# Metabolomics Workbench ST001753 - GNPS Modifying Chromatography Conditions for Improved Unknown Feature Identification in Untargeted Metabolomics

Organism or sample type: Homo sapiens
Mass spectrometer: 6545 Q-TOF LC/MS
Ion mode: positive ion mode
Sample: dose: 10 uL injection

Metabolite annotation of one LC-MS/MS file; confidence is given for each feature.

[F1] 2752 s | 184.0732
45.034	24.48 C2H5O+
55.055	11.14 C4H7+
58.066	25.37
60.080	12.06
71.073	20.67
86.096	100.00 C5H12N+
98.984	67.09 H4O4P+
107.083	22.68
110.059	8.17
124.998	57.67
126.092	6.30
166.062	20.39 C5H13NO3P+
184.070	35.77
Annotation: Ion formula probably C5H15NO4P+.

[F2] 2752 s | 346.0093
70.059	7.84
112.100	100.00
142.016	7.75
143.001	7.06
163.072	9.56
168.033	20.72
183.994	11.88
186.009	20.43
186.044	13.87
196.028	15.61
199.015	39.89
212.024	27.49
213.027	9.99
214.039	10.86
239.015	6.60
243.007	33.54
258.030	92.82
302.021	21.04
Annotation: Unknown.

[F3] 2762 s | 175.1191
59.048	8.11
60.056	24.49
70.065	100.00 C4H8N+
112.085	21.47
116.069	24.30
130.097	13.46 C5H12N3O+
Annotation: Level 2: Arginine | C6H14N4O2 | [M+H]+ | N=C(N)NCCCC(N)C(=O)O

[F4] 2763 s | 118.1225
44.050	14.76 C2H6N+
45.034	9.73 C2H5O+
58.065	77.64 C3H8N+
59.073	100.00
72.081	13.70 C4H10N+
74.097	6.74 C4H12N+
100.113	5.80 C6H14N+
118.122	7.36 precursor
Annotation: Composition C6H16NO+; not identified further. Class: Organonitrogen compounds.

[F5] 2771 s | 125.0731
42.034	73.58 C2H4N+
43.019	14.76
44.013	4.97 CH2NO+
66.033	12.99 C4H4N+
79.054	13.55
80.972	4.72
81.072	19.80
83.061	18.82 C4H7N2+
84.045	100.00 C4H6NO+
108.078	6.35
125.069	26.54
Annotation: Composition C6H9N2O+; not identified further.

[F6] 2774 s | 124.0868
42.034	34.42 C2H4N+
56.049	9.50 C3H6N+
66.035	5.19
80.050	8.47
83.060	55.27 C4H7N2+
94.071	4.71
107.060	9.01 C6H7N2+
124.087	100.00 precursor
Annotation: Composition C6H10N3+; not identified further.

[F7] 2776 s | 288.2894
57.070	49.39 C4H9+
60.042	14.67
71.083	4.33
85.102	4.33
88.076	100.00
100.111	13.31
106.086	83.94
142.093	13.84
200.140	16.77
217.157	18.07
288.288	95.85 precursor
Annotation: Composition C17H38NO2+; not identified further.

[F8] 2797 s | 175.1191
43.029	9.24
56.049	6.30
60.056	18.75
70.065	100.00 C4H8N+
72.079	7.66
116.070	17.53 C5H10NO2+
130.096	9.71
Annotation: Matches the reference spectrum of Arginine. Formula C6H14N4O2, ion [M+H]+, structure N=C(N)NCCCC(N)C(=O)O.

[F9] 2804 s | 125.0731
41.038	43.97 C3H5+
42.034	69.87 C2H4N+
43.018	26.98 C2H3O+
45.034	71.78 C2H5O+
56.049	34.50 C3H6N+
80.050	46.44 C5H6N+
84.044	100.00 C4H6NO+
125.071	53.08 precursor
Annotation: Composition C6H9N2O+; not identified further.

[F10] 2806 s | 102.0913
41.038	14.31 C3H5+
42.034	35.67 C2H4N+
43.018	12.30 C2H3O+
56.049	100.00 C3H6N+
57.057	9.74
58.065	24.13 C3H8N+
67.052	12.59
69.057	32.28
69.080	4.62
84.081	43.12 C5H10N+
102.091	6.96 precursor
Annotation: Composition C5H12NO+; not identified further.

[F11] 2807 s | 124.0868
42.034	98.34 C2H4N+
43.018	6.12
44.023	11.56
66.034	5.29 C4H4N+
83.060	100.00 C4H7N2+
96.078	4.24
107.060	10.85 C6H7N2+
124.086	77.20 precursor
Annotation: Composition C6H10N3+; not identified further.

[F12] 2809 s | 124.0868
42.034	98.19 C2H4N+
67.054	14.55 C5H7+
83.060	100.00 C4H7N2+
97.074	14.21
106.066	11.43
107.061	21.67 C6H7N2+
124.086	93.55 precursor
Annotation: Composition C6H10N3+; not identified further.

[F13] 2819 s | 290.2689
57.069	31.20 C4H9+
60.044	8.12 C2H6NO+
71.086	9.58 C5H11+
85.101	7.18 C6H13+
100.111	3.88
102.103	2.60
108.091	15.33
155.071	5.51
171.967	5.71
200.103	3.67
216.978	9.47
228.225	7.87
237.165	12.18
242.248	62.50 C15H32NO+
290.270	100.00 precursor
Annotation: Composition C16H36NO3+; not identified further.
Ranked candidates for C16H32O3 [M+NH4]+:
- hydroxyhexadecanoate, CCCCCCCCCCCCCCC(O)C(=O)O, p=0.18
- none of these, p=0.82

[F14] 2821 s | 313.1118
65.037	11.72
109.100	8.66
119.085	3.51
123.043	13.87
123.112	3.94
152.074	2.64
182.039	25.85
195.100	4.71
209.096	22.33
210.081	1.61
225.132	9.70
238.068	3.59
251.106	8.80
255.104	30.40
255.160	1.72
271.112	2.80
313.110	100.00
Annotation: No confident match or formula.

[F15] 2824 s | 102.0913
43.018	27.05 C2H3O+
56.050	100.00 C3H6N+
57.053	12.66
57.069	9.25 C4H9+
59.037	6.77
67.054	27.20 C5H7+
69.058	20.07
84.081	8.27 C5H10N+
Annotation: Composition C5H12NO+; not identified further.

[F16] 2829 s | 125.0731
42.035	100.00 C2H4N+
58.066	5.72
84.044	62.30 C4H6NO+
84.061	11.17
107.060	10.46 C6H7N2+
Annotation: Composition C6H9N2O+; not identified further.

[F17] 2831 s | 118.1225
44.050	13.82 C2H6N+
45.034	9.61 C2H5O+
58.065	67.33 C3H8N+
59.073	100.00
72.081	12.16 C4H10N+
74.097	7.55 C4H12N+
100.111	7.95 C6H14N+
118.122	7.70 precursor
Annotation: Composition C6H16NO+; not identified further. Class: Organonitrogen compounds.

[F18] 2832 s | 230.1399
42.034	27.86 C2H4N+
66.033	12.43 C4H4N+
72.938	9.33
82.064	20.39 C5H8N+
107.060	6.01 C6H7N2+
124.086	100.00 C6H10N3+
148.084	28.98
189.115	14.00
230.141	79.93 precursor
Annotation: Composition C12H16N5+; not identified further.

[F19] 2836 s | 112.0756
41.039	70.36 C3H5+
56.049	55.42 C3H6N+
59.067	17.40
65.038	9.28 C5H5+
67.055	98.97 C5H7+
68.050	85.99 C4H6N+
69.057	19.42
69.071	35.69 C5H9+
71.929	15.83
80.042	20.84
83.073	25.61
84.045	64.94 C4H6NO+
84.080	100.00 C5H10N+
94.065	63.48 C6H8N+
95.024	30.81
95.048	45.80 C6H7O+
112.076	63.09 precursor
Annotation: Composition C6H10NO+; not identified further.
Ranked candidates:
- 2,3,4,5-tetrahydropyridine-6-carbaldehyde, O=CC1=NCCCC1 as [M+H]+, p=0.13
- cycloleucine, NC1(C(=O)O)CCCC1 as [M+H-H2O]+, p=0.05
- 2,3,4,5-tetrahydropyridine-5-carbaldehyde, O=CC1C=NCCC1 as [M+H]+, p=0.05
- none of these, p=0.77

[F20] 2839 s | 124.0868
42.034	59.33 C2H4N+
66.032	4.92
79.054	10.81
83.061	100.00 C4H7N2+
106.065	13.67
107.061	13.46
124.088	81.74 precursor
Annotation: Composition C6H10N3+; not identified further.

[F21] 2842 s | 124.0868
42.034	68.41 C2H4N+
66.031	12.73
80.049	9.47 C5H6N+
83.060	52.05 C4H7N2+
96.058	9.98
107.059	9.86
107.072	15.37
124.087	100.00 precursor
Annotation: Composition C6H10N3+; not identified further.

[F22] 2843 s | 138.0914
44.050	4.69 C2H6N+
67.054	4.69 C5H7+
69.069	5.59 C5H9+
82.065	7.79 C5H8N+
91.056	4.24
96.078	3.66
97.077	5.90
98.060	4.58 C5H8NO+
110.068	5.67
110.095	12.04
121.089	89.55 C8H11N+•
122.060	15.93 C7H8NO+
136.074	5.18
138.091	100.00 precursor
Annotation: Composition C8H12NO+; not identified further.
Ranked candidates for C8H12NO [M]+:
- 1-hydroxy-3,4,5-trimethylpyridin-1-ium, Cc1c[n+](O)cc(C)c1C, p=0.17
- 1-hydroxy-2,4,5-trimethylpyridin-1-ium, Cc1cc(C)[n+](O)cc1C, p=0.08
- 1-hydroxy-2,4,6-trimethylpyridin-1-ium, Cc1cc(C)[n+](O)c(C)c1, p=0.04
- none of these, p=0.71

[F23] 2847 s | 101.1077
42.035	10.37
44.049	11.59 C2H6N+
45.045	8.50
56.050	54.39 C3H6N+
67.053	6.18
72.937	4.12
82.064	5.16
84.081	100.00 C5H10N+
Annotation: Likely formula C5H12N2 ([M+H]+, ion C5H13N2+).
Ranked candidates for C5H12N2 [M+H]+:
- piperidin-3-amine, NC1CCCNC1, p=0.12
- piperidin-4-amine, NC1CCNCC1, p=0.12
- NCC1CCCN1, p=0.11
- none of these, p=0.65

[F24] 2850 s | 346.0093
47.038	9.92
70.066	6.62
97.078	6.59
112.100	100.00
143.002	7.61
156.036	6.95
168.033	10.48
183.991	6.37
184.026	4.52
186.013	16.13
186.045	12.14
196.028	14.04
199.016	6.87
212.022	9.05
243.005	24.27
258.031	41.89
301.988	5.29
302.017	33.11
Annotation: Unknown.

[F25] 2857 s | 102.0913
41.039	100.00 C3H5+
41.069	5.54
42.034	35.91 C2H4N+
43.042	20.59
56.049	94.82 C3H6N+
57.032	29.64
57.069	65.72 C4H9+
67.054	37.87 C5H7+
69.057	16.31
84.079	67.72
Annotation: Composition C5H12NO+; not identified further.

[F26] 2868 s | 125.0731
42.034	100.00 C2H4N+
43.018	11.35 C2H3O+
84.045	58.11 C4H6NO+
125.071	41.06 precursor
Annotation: Composition C6H9N2O+; not identified further.

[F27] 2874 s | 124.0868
42.034	63.38 C2H4N+
66.035	23.43
68.049	14.69 C4H6N+
80.059	3.95
83.061	53.96 C4H7N2+
97.027	2.79
107.060	4.63 C6H7N2+
109.052	5.63
124.086	100.00 precursor
Annotation: Composition C6H10N3+; not identified further.

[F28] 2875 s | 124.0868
42.034	58.69 C2H4N+
43.018	2.79
66.033	7.04 C4H4N+
83.060	49.29 C4H7N2+
107.059	12.47
124.087	100.00 precursor
Annotation: Composition C6H10N3+; not identified further.

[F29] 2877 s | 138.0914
41.039	4.49 C3H5+
81.058	3.81
83.060	6.23
91.053	5.27 C7H7+
93.070	12.07 C7H9+
96.080	13.18 C6H10N+
108.042	5.94
120.079	4.09
121.088	35.35 C8H11N+•
138.092	100.00 precursor
Annotation: Composition C8H12NO+; not identified further.
Ranked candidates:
- 2,4,5-trimethyl-1-oxidopyridin-1-ium, Cc1cc(C)[n+]([O-])cc1C as [M+H]+, p=0.05
- 1-hydroxy-2,3,4-trimethylpyridin-1-ium, Cc1cc[n+](O)c(C)c1C as [M]+, p=0.05
- 2,4,6-Trimethylpyridine 1-oxide, Cc1cc(C)[n+]([O-])c(C)c1 as [M+H]+, p=0.04
- none of these, p=0.86
